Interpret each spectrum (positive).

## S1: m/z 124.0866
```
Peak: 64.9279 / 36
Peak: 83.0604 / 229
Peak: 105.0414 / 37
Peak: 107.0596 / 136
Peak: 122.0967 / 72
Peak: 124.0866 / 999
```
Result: Composition C6H10N3+; not identified further. Estimated probability 1.00. Retention time: 789 s.
Annotated peaks: m/z 83.0604 C4H7N2+ loss of C2H3N; m/z 107.0596 C6H7N2+ loss of NH3; m/z 124.0866 C6H10N3+ precursor

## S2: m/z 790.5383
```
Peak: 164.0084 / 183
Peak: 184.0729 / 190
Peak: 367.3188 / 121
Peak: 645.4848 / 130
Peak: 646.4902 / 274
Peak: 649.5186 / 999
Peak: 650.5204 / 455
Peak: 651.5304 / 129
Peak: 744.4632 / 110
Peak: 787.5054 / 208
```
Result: Composition C45H77NO8P+; not identified further. Class: Glycerophospholipids. Estimated probability 0.99. Retention time: 788 s.
Annotated peaks: m/z 184.0729 C5H15NO4P+; m/z 367.3188 C23H43O3+; m/z 649.5186 C43H69O4+ loss of C2H8NO4P; m/z 651.5304 C43H71O4+ loss of C2H6NO4P

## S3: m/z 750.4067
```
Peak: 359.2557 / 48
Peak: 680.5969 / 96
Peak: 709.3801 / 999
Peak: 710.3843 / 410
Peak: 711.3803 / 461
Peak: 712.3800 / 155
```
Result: No confident match or formula. Retention time: 788 s.

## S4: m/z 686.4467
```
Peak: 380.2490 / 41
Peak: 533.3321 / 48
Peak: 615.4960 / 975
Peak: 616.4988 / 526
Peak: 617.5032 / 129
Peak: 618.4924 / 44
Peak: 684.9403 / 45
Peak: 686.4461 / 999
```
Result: Unassigned. Retention time: 717 s.

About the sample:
Source given for the study: food metagenome
Acquired on: maXis
Material: Trout_raw
Extract: ethanol-water (19:1)
Method: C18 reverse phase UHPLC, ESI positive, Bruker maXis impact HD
Setting: solid material, frozen
Title: GFOP - Food - Beverage - Data set 1
